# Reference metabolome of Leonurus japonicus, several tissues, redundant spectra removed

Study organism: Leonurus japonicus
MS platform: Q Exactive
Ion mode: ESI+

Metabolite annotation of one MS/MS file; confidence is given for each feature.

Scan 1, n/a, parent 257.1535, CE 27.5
1) 81.0341; 21 C5H5O+
2) 88.0762; 7
3) 91.0547; 6 C7H7+
4) 95.0497; 11 C6H7O+
5) 98.9758; 10
6) 105.0703; 10 C8H9+
7) 107.0859; 6 C8H11+
8) 116.9862; 8
9) 119.0857; 8 C9H11+
10) 131.0857; 8 C10H11+
11) 133.1010; 6 C10H13+
12) 143.0856; 6 C11H11+
13) 145.0649; 10 C10H9O+
14) 145.1011; 11 C11H13+
15) 147.0803; 8 C10H11O+
16) 155.0856; 9 C12H11+
17) 157.1010; 8 C12H13+
18) 159.0803; 7 C11H11O+ (C6H10O lost)
19) 159.1171; 7 C12H15+ (C5H6O2 lost)
20) 161.0960; 9 C11H13O+ (C6H8O lost)
21) 169.1012; 12 C13H13+ (C4H8O2 lost)
22) 171.1166; 7 C13H15+ (C4H6O2 lost)
23) 173.0961; 14 C12H13O+ (C5H8O lost)
24) 175.1115; 9 C12H15O+ (C5H6O lost)
25) 176.1193; 6 C12H16O+•
26) 187.1118; 6 C13H15O+ (C4H6O lost)
27) 197.0961; 24 C14H13O+ (C3H8O lost)
28) 197.1324; 7 C15H17+ (C2H4O2 lost)
29) 199.1118; 7 C14H15O+ (C3H6O lost)
30) 215.1072; 7 C14H15O2+ (C3H6 lost)
31) 215.1427; 8 C15H19O+ (C2H2O lost)
32) 229.1223; 10 C15H17O2+ (C2H4 lost)
33) 229.1582; 7 C16H21O+ (CO lost)
34) 239.1430; 11 C17H19O+ (H2O lost)
35) 242.1302; 6 C16H18O2+•
36) 257.1534; 100 precursor
Annotation: Level 4: C17H21O2+.

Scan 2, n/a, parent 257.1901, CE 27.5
1) 55.0550; 9 C4H7+
2) 67.0551; 24 C5H7+
3) 69.0704; 8 C5H9+
4) 79.0548; 13 C6H7+
5) 81.0706; 18 C6H9+
6) 91.0547; 19 C7H7+
7) 93.0704; 12 C7H9+
8) 95.0860; 18 C7H11+
9) 105.0703; 23 C8H9+
10) 107.0858; 7 C8H11+
11) 109.1016; 7 C8H13+
12) 117.0702; 24 C9H9+
13) 119.0857; 19 C9H11+
14) 121.1015; 6 C9H13+
15) 129.0701; 9 C10H9+
16) 131.0856; 44 C10H11+
17) 133.1013; 16 C10H13+
18) 143.0856; 20 C11H11+
19) 145.0650; 5 C10H9O+
20) 145.1012; 75 C11H13+
21) 147.1167; 13 C11H15+
22) 155.0852; 8 C12H11+
23) 157.1012; 11 C12H13+
24) 159.1168; 23 C12H15+ (C6H10O lost)
25) 161.1320; 5 C12H17+ (C6H8O lost)
26) 169.1013; 11 C13H13+ (C5H12O lost)
27) 171.1168; 14 C13H15+ (C5H10O lost)
28) 173.1325; 73 C13H17+ (C5H8O lost)
29) 183.1170; 17 C14H15+ (C4H10O lost)
30) 187.1116; 14 C13H15O+ (C5H10 lost)
31) 187.1478; 8 C14H19+ (C4H6O lost)
32) 197.1324; 12 C15H17+ (C3H8O lost)
33) 199.1482; 9 C15H19+ (C3H6O lost)
34) 229.1950; 39 C17H25+ (CO lost)
35) 239.1792; 24 C18H23+ (H2O lost)
36) 257.1899; 100 precursor
Annotation: Composition C18H25O+; not identified further.

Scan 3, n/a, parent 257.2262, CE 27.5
1) 55.0550; 4 C4H7+
2) 57.0706; 1 C4H9+
3) 67.0550; 9 C5H7+
4) 69.0706; 8 C5H9+
5) 79.0550; 4 C6H7+
6) 81.0705; 14 C6H9+
7) 83.0861; 3 C6H11+
8) 91.0548; 4 C7H7+
9) 93.0704; 9 C7H9+
10) 95.0860; 24 C7H11+
11) 97.1013; 2 C7H13+
12) 98.9757; 2
13) 105.0702; 11 C8H9+
14) 107.0858; 12 C8H11+
15) 109.1015; 19 C8H13+
16) 116.9863; 2
17) 117.0700; 2 C9H9+
18) 119.0857; 15 C9H11+
19) 121.1012; 8 C9H13+
20) 123.1170; 6 C9H15+
21) 131.0856; 6 C10H11+
22) 133.1012; 11 C10H13+
23) 135.1168; 7 C10H15+
24) 143.0855; 1 C11H11+
25) 145.1012; 11 C11H13+
26) 147.1168; 15 C11H15+
27) 149.1324; 12 C11H17+
28) 159.1169; 12 C12H15+ (C7H14 lost)
29) 161.1325; 14 C12H17+ (C7H12 lost)
30) 163.1479; 4 C12H19+ (C7H10 lost)
31) 173.1324; 16 C13H17+ (C6H12 lost)
32) 175.1480; 10 C13H19+ (C6H10 lost)
33) 187.1481; 14 C14H19+ (C5H10 lost)
34) 201.1637; 14 C15H21+ (C4H8 lost)
35) 215.1793; 5 C16H23+ (C3H6 lost)
36) 257.2262; 100 precursor
Annotation: Composition C19H29+; not identified further.

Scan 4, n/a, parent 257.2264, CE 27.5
1) 55.0551; 4 C4H7+
2) 67.0550; 10 C5H7+
3) 69.0707; 7 C5H9+
4) 79.0549; 5 C6H7+
5) 81.0705; 17 C6H9+
6) 83.0861; 3 C6H11+
7) 91.0547; 4 C7H7+
8) 93.0704; 10 C7H9+
9) 95.0860; 23 C7H11+
10) 97.1016; 2 C7H13+
11) 98.9757; 4
12) 105.0702; 13 C8H9+
13) 107.0859; 12 C8H11+
14) 109.1015; 17 C8H13+
15) 116.9861; 2
16) 117.0701; 2 C9H9+
17) 119.0857; 17 C9H11+
18) 121.1014; 8 C9H13+
19) 123.1170; 6 C9H15+
20) 131.0855; 6 C10H11+
21) 133.1012; 13 C10H13+
22) 135.1168; 7 C10H15+
23) 145.1011; 10 C11H13+
24) 147.1167; 15 C11H15+
25) 149.1324; 12 C11H17+
26) 157.1021; 2 C12H13+
27) 159.1169; 12 C12H15+ (C7H14 lost)
28) 161.1324; 14 C12H17+ (C7H12 lost)
29) 163.1479; 5 C12H19+ (C7H10 lost)
30) 173.1324; 14 C13H17+ (C6H12 lost)
31) 175.1482; 10 C13H19+ (C6H10 lost)
32) 187.1479; 10 C14H19+ (C5H10 lost)
33) 201.1637; 13 C15H21+ (C4H8 lost)
34) 215.1796; 3 C16H23+ (C3H6 lost)
35) 229.1950; 2 C17H25+ (C2H4 lost)
36) 257.2261; 100 precursor
Annotation: Composition C19H29+; not identified further.

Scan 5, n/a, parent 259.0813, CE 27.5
1) 57.0344; 5 C3H5O+
2) 69.0343; 75 C4H5O+
3) 73.0291; 5 C3H5O2+
4) 81.0341; 10 C5H5O+
5) 85.0290; 13 C4H5O2+
6) 97.0289; 100 C5H5O2+
7) 99.0445; 4 C5H7O2+
8) 109.0287; 5 C6H5O2+
9) 115.0393; 4 C5H7O3+
10) 127.0391; 13 C6H7O3+
Annotation: Composition C11H15O7+; not identified further.

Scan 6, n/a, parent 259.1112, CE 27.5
1) 55.0187; 13 C3H3O+
2) 55.0550; 11 C4H7+
3) 56.0503; 14 C3H6N+
4) 58.9958; 12 C2H3S+
5) 69.0707; 10 C5H9+
6) 79.0549; 60 C6H7+
7) 80.0501; 7 C5H6N+
8) 81.0705; 32 C6H9+
9) 82.0657; 12 C5H8N+
10) 84.0450; 14 C4H6NO+
11) 85.0113; 100 C4H5S+
12) 85.0402; 9 C3H5N2O+
13) 86.0065; 33 C3H4NS+
14) 94.0656; 10 C6H8N+
15) 96.0812; 14 C6H10N+
16) 97.0653; 54 C6H9O+
17) 97.0893; 11
18) 98.0969; 32 C6H12N+
19) 110.0967; 14 C7H12N+
20) 112.0397; 12 C5H6NO2+
21) 113.0423; 93 C6H9S+
22) 116.0168; 23 C4H6NOS+
23) 122.0966; 14 C8H12N+
24) 130.0500; 40 C5H8NO3+
25) 139.0575; 8 C8H11S+
26) 156.0842; 78 C8H14NS+
27) 156.1020; 39 C8H14NO2+
28) 161.0233; 11
29) 162.0223; 7 C5H8NO3S+ (C6H11N lost)
30) 163.0389; 24
31) 173.0234; 25
32) 177.0331; 9 C5H9N2O3S+ (C6H10 lost)
33) 189.0331; 8 C6H9N2O3S+ (C5H10 lost)
34) 215.0702; 27
35) 242.0841; 16 C11H16NO3S+ (NH3 lost)
36) 259.1132; 42 precursor
Annotation: Ion C11H19N2O3S+, likely [M+H]+ of C11H18N2O3S; structure open.

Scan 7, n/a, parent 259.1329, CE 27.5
1) 79.0549; 5 C6H7+
2) 81.0705; 4 C6H9+
3) 91.0547; 9 C7H7+
4) 95.0496; 10 C6H7O+
5) 109.0651; 49 C7H9O+
6) 117.0701; 6 C9H9+
7) 119.0857; 14 C9H11+
8) 137.0596; 20 C8H9O2+
9) 149.0598; 45 C9H9O2+
10) 149.0960; 100 C10H13O+
11) 177.0910; 9 C11H13O2+ (C5H6O lost)
12) 183.0805; 12 C13H11O+ (C3H8O2 lost)
13) 226.0986; 44 C15H14O2+•
14) 241.1221; 4 C16H17O2+ (H2O lost)
15) 259.1328; 9 precursor
Annotation: Composition C16H19O3+; not identified further.

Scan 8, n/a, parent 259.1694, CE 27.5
1) 67.0550; 13 C5H7+
2) 69.0706; 9 C5H9+
3) 79.0549; 9 C6H7+
4) 81.0341; 47 C5H5O+
5) 81.0706; 12 C6H9+
6) 91.0547; 12 C7H7+
7) 93.0704; 13 C7H9+
8) 95.0496; 30 C6H7O+
9) 95.0860; 14 C7H11+
10) 105.0702; 19 C8H9+
11) 107.0859; 20 C8H11+
12) 109.0653; 11 C7H9O+
13) 109.1015; 15 C8H13+
14) 119.0858; 19 C9H11+
15) 121.1014; 17 C9H13+
16) 129.0700; 8 C10H9+
17) 131.0857; 10 C10H11+
18) 133.1014; 10 C10H13+
19) 135.0806; 8 C9H11O+
20) 135.1169; 11 C10H15+
21) 143.0856; 16 C11H11+
22) 145.0648; 11 C10H9O+
23) 145.1012; 11 C11H13+
24) 147.0805; 13 C10H11O+
25) 157.1012; 14 C12H13+
26) 159.1170; 16 C12H15+
27) 161.0598; 17 C10H9O2+ (C7H14 lost)
28) 161.0960; 10 C11H13O+ (C6H10O lost)
29) 171.0806; 9 C12H11O+ (C5H12O lost)
30) 171.1169; 13 C13H15+ (C4H8O2 lost)
31) 177.0912; 8 C11H13O2+ (C6H10 lost)
32) 177.1273; 23 C12H17O+ (C5H6O lost)
33) 213.1635; 9 C16H21+ (CH2O2 lost)
34) 215.1429; 10 C15H19O+ (C2H4O lost)
35) 241.1585; 34 C17H21O+ (H2O lost)
36) 259.1693; 100 precursor
Annotation: Composition C17H23O2+; not identified further.

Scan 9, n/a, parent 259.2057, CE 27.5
1) 55.0550; 8 C4H7+
2) 67.0550; 10 C5H7+
3) 69.0706; 30 C5H9+
4) 71.0499; 21 C4H7O+
5) 81.0705; 17 C6H9+
6) 83.0496; 7 C5H7O+
7) 83.0861; 7 C6H11+
8) 85.0654; 21 C5H9O+
9) 91.0548; 9 C7H7+
10) 93.0705; 10 C7H9+
11) 95.0860; 16 C7H11+
12) 105.0702; 25 C8H9+
13) 107.0859; 17 C8H11+
14) 109.0654; 7 C7H9O+
15) 109.1016; 13 C8H13+
16) 111.0806; 9 C7H11O+
17) 119.0857; 45 C9H11+
18) 121.1013; 12 C9H13+
19) 123.1170; 21 C9H15+
20) 131.0857; 15 C10H11+
21) 133.1012; 32 C10H13+
22) 135.0803; 9 C9H11O+
23) 143.0856; 7 C11H11+
24) 145.1012; 28 C11H13+
25) 147.1168; 19 C11H15+
26) 157.1013; 13 C12H13+
27) 159.1168; 33 C12H15+
28) 161.1325; 27 C12H17+ (C6H10O lost)
29) 171.1169; 15 C13H15+ (C5H12O lost)
30) 173.1323; 9 C13H17+ (C5H10O lost)
31) 175.1481; 78 C13H19+ (C5H8O lost)
32) 185.1324; 16 C14H17+ (C4H10O lost)
33) 201.1637; 27 C15H21+ (C3H6O lost)
34) 203.1430; 9 C14H19O+ (C4H8 lost)
35) 241.1950; 15 C18H25+ (H2O lost)
36) 259.2056; 100 precursor
Annotation: Composition C18H27O+; not identified further. Likely class: Prenol lipids.

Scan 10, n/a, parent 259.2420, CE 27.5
1) 55.0550; 16 C4H7+
2) 57.0707; 6 C4H9+
3) 67.0550; 16 C5H7+
4) 69.0706; 24 C5H9+
5) 79.0550; 9 C6H7+
6) 81.0705; 41 C6H9+
7) 83.0862; 16 C6H11+
8) 91.0548; 8 C7H7+
9) 93.0704; 21 C7H9+
10) 95.0860; 62 C7H11+
11) 97.1017; 9 C7H13+
12) 105.0703; 19 C8H9+
13) 107.0859; 40 C8H11+
14) 109.1015; 40 C8H13+
15) 111.1171; 3 C8H15+
16) 119.0858; 29 C9H11+
17) 121.1014; 51 C9H13+
18) 123.1171; 20 C9H15+
19) 133.1012; 24 C10H13+
20) 135.1168; 23 C10H15+
21) 137.1325; 14 C10H17+
22) 147.1169; 13 C11H15+
23) 149.1324; 19 C11H17+
24) 151.1483; 5 C11H19+
25) 159.1166; 3 C12H15+
26) 161.1326; 10 C12H17+ (C7H14 lost)
27) 163.1480; 22 C12H19+ (C7H12 lost)
28) 175.1481; 16 C13H19+ (C6H12 lost)
29) 177.1637; 19 C13H21+ (C6H10 lost)
30) 189.1637; 40 C14H21+ (C5H10 lost)
31) 203.1793; 15 C15H23+ (C4H8 lost)
32) 217.1951; 4 C16H25+ (C3H6 lost)
33) 259.2420; 100 precursor
Annotation: Composition C19H31+; not identified further.

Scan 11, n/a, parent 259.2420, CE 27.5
1) 55.0550; 8 C4H7+
2) 57.0707; 6 C4H9+
3) 67.0550; 28 C5H7+
4) 68.9981; 3
5) 69.0705; 15 C5H9+
6) 71.0863; 3 C5H11+
7) 75.0364; 2
8) 79.0549; 27 C6H7+
9) 81.0705; 32 C6H9+
10) 83.0862; 7 C6H11+
11) 91.0548; 35 C7H7+
12) 93.0704; 35 C7H9+
13) 95.0860; 34 C7H11+
14) 97.1019; 3 C7H13+
15) 105.0702; 32 C8H9+
16) 107.0860; 24 C8H11+
17) 109.1014; 12 C8H13+
18) 117.0702; 2 C9H9+
19) 119.0858; 25 C9H11+
20) 121.1015; 26 C9H13+
21) 123.1171; 5 C9H15+
22) 129.0184; 6
23) 133.1013; 30 C10H13+
24) 135.1168; 12 C10H15+
25) 145.1018; 3 C11H13+
26) 147.1169; 34 C11H15+
27) 149.1325; 3 C11H17+
28) 151.1480; 2 C11H19+
29) 161.1326; 20 C12H17+ (C7H14 lost)
30) 163.1482; 7 C12H19+ (C7H12 lost)
31) 170.8197; 2
32) 175.1478; 16 C13H19+ (C6H12 lost)
33) 177.1636; 14 C13H21+ (C6H10 lost)
34) 189.1642; 9 C14H21+ (C5H10 lost)
35) 191.1797; 2 C14H23+ (C5H8 lost)
36) 259.2422; 100 precursor
Annotation: Composition C19H31+; not identified further.

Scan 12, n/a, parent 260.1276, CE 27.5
1) 56.0502; 5 C3H6N+
2) 58.0659; 5 C3H8N+
3) 82.0658; 10 C5H8N+
4) 98.9757; 5
5) 105.0703; 18 C8H9+
6) 133.0650; 20 C9H9O+
7) 146.0595; 4 C9H8NO+
8) 154.0773; 4
9) 160.0758; 11 C10H10NO+
10) 173.0961; 8 C12H13O+ (C3H5NO2 lost)
11) 182.0723; 15 C13H10O+•
12) 188.0706; 25 C11H10NO2+ (C4H8O lost)
13) 189.0790; 8
14) 196.1114; 4
15) 197.0959; 23 C14H13O+ (CH5NO2 lost)
16) 199.0984; 4
17) 200.1066; 16 C13H14NO+ (C2H4O2 lost)
18) 214.1229; 15 C14H16NO+ (CH2O2 lost)
19) 218.1172; 7 C13H16NO2+ (C2H2O lost)
20) 224.1068; 13 C15H14NO+ (2 H2O lost)
21) 225.0904; 13 C15H13O2+ (H2O + NH3 lost)
22) 242.1175; 100 C15H16NO2+ (H2O lost)
23) 260.1282; 84 precursor
Annotation: Composition C15H18NO3+; not identified further.

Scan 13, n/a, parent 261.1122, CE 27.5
1) 67.0551; 7 C5H7+
2) 69.0343; 4 C4H5O+
3) 79.0549; 18 C6H7+
4) 81.0705; 13 C6H9+
5) 88.0762; 6
6) 91.0547; 11 C7H7+
7) 93.0705; 6 C7H9+
8) 95.0497; 14 C6H7O+
9) 95.0861; 22 C7H11+
10) 97.0290; 15 C5H5O2+
11) 105.0703; 67 C8H9+
12) 107.0859; 7 C8H11+
13) 109.0288; 63 C6H5O2+
14) 109.0652; 25 C7H9O+
15) 111.0443; 7 C6H7O2+
16) 115.0546; 5 C9H7+
17) 117.0704; 7 C9H9+
18) 123.0806; 19 C8H11O+
19) 129.0700; 4 C10H9+
20) 133.0648; 62 C9H9O+
21) 150.0676; 5
22) 151.0390; 6 C8H7O3+
23) 151.0753; 58 C9H11O2+
24) 153.0548; 7 C8H9O3+
25) 159.1169; 5 C12H15+
26) 161.0598; 38 C10H9O2+
27) 169.1013; 5 C13H13+ (C2H4O4 lost)
28) 179.0702; 100 C10H11O3+ (C5H6O lost)
29) 187.1118; 7 C13H15O+ (C2H2O3 lost)
30) 197.0959; 6 C14H13O+ (CH2O2 + H2O lost)
31) 199.1116; 6 C14H15O+ (CH2O3 lost)
32) 214.2167; 8
33) 215.1066; 22 C14H15O2+ (CH2O2 lost)
34) 231.1013; 4 C14H15O3+ (CH2O lost)
35) 243.1013; 13 C15H15O3+ (H2O lost)
36) 261.1111; 14 precursor
Annotation: Composition C15H17O4+; not identified further.

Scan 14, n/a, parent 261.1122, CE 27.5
1) 67.0548; 6 C5H7+
2) 69.0342; 5 C4H5O+
3) 70.0658; 5
4) 79.0549; 17 C6H7+
5) 81.0706; 8 C6H9+
6) 88.0763; 5
7) 91.0546; 8 C7H7+
8) 93.0704; 5 C7H9+
9) 95.0497; 12 C6H7O+
10) 95.0859; 19 C7H11+
11) 97.0288; 14 C5H5O2+
12) 105.0702; 57 C8H9+
13) 107.0859; 6 C8H11+
14) 109.0288; 11 C6H5O2+
15) 109.0652; 20 C7H9O+
16) 117.0703; 5 C9H9+
17) 123.0805; 17 C8H11O+
18) 132.1022; 8
19) 133.0648; 44 C9H9O+
20) 135.0804; 5 C9H11O+
21) 137.0598; 9 C8H9O2+
22) 145.0648; 7 C10H9O+
23) 150.0673; 7
24) 150.1126; 6
25) 151.0390; 18 C8H7O3+
26) 151.0753; 32 C9H11O2+
27) 154.0776; 5
28) 161.0596; 18 C10H9O2+
29) 173.0599; 9 C11H9O2+ (C4H8O2 lost)
30) 179.0702; 100 C10H11O3+ (C5H6O lost)
31) 187.1116; 7 C13H15O+ (C2H2O3 lost)
32) 197.0956; 7 C14H13O+ (CH2O2 + H2O lost)
33) 199.1118; 6 C14H15O+ (CH2O3 lost)
34) 215.1066; 21 C14H15O2+ (CH2O2 lost)
35) 243.1015; 25 C15H15O3+ (H2O lost)
36) 261.1105; 17 precursor
Annotation: Composition C15H17O4+; not identified further.

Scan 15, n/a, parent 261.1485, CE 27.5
1) 55.0551; 13 C4H7+
2) 58.0659; 4
3) 83.0498; 100 C5H7O+
4) 231.1165; 4
5) 246.1408; 4
Annotation: Composition C16H21O3+; not identified further.

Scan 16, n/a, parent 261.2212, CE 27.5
1) 55.0551; 14 C4H7+
2) 57.0707; 5 C4H9+
3) 67.0550; 39 C5H7+
4) 69.0706; 11 C5H9+
5) 79.0548; 58 C6H7+
6) 81.0705; 45 C6H9+
7) 83.0861; 8 C6H11+
8) 85.0653; 3 C5H9O+
9) 91.0547; 28 C7H7+
10) 93.0704; 75 C7H9+
11) 95.0495; 7 C6H7O+
12) 95.0860; 37 C7H11+
13) 97.0652; 4 C6H9O+
14) 105.0452; 3
15) 105.0702; 18 C8H9+
16) 107.0858; 48 C8H11+
17) 109.1014; 13 C8H13+
18) 117.0700; 6 C9H9+
19) 119.0857; 14 C9H11+
20) 121.1013; 41 C9H13+
21) 123.1170; 5 C9H15+
22) 131.0855; 15 C10H11+
23) 133.1011; 12 C10H13+
24) 135.1168; 34 C10H15+
25) 145.1011; 14 C11H13+
26) 147.1166; 10 C11H15+
27) 149.1324; 26 C11H17+
28) 159.1169; 9 C12H15+
29) 161.1325; 11 C12H17+
30) 163.1481; 17 C12H19+ (C6H10O lost)
31) 173.1324; 9 C13H17+ (C5H12O lost)
32) 175.1482; 5 C13H19+ (C5H10O lost)
33) 177.1639; 4 C13H21+ (C5H8O lost)
34) 187.1481; 7 C14H19+ (C4H10O lost)
35) 243.2105; 26 C18H27+ (H2O lost)
36) 261.2211; 100 precursor
Annotation: Composition C18H29O+; not identified further.

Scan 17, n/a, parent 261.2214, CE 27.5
1) 55.0551; 15 C4H7+
2) 57.0708; 8 C4H9+
3) 67.0550; 55 C5H7+
4) 69.0707; 14 C5H9+
5) 79.0549; 79 C6H7+
6) 81.0706; 56 C6H9+
7) 83.0862; 11 C6H11+
8) 91.0548; 42 C7H7+
9) 93.0704; 100 C7H9+
10) 95.0498; 11 C6H7O+
11) 95.0861; 40 C7H11+
12) 97.0651; 5 C6H9O+
13) 99.0809; 5 C6H11O+
14) 105.0703; 27 C8H9+
15) 107.0859; 60 C8H11+
16) 109.1015; 16 C8H13+
17) 117.0702; 10 C9H9+
18) 119.0858; 19 C9H11+
19) 121.1014; 45 C9H13+
20) 123.1169; 6 C9H15+
21) 131.0856; 23 C10H11+
22) 133.1012; 14 C10H13+
23) 135.1169; 33 C10H15+
24) 145.1013; 19 C11H13+
25) 147.1169; 13 C11H15+
26) 149.1326; 27 C11H17+
27) 159.1168; 12 C12H15+
28) 161.1324; 13 C12H17+
29) 163.1482; 17 C12H19+ (C6H10O lost)
30) 173.1327; 11 C13H17+ (C5H12O lost)
31) 177.1637; 5 C13H21+ (C5H8O lost)
32) 187.1480; 8 C14H19+ (C4H10O lost)
33) 243.2108; 31 C18H27+ (H2O lost)
34) 261.2208; 97 precursor
Annotation: Composition C18H29O+; not identified further.

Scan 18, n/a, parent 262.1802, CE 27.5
1) 87.0446; 30 C4H7O2+
2) 118.0654; 11 C8H8N+
3) 132.0809; 4 C9H10N+
4) 146.0963; 4 C10H12N+
5) 176.1433; 65 C12H18N+ (C4H6O2 lost)
6) 262.1800; 100 precursor
Annotation: Composition C16H24NO2+; not identified further.
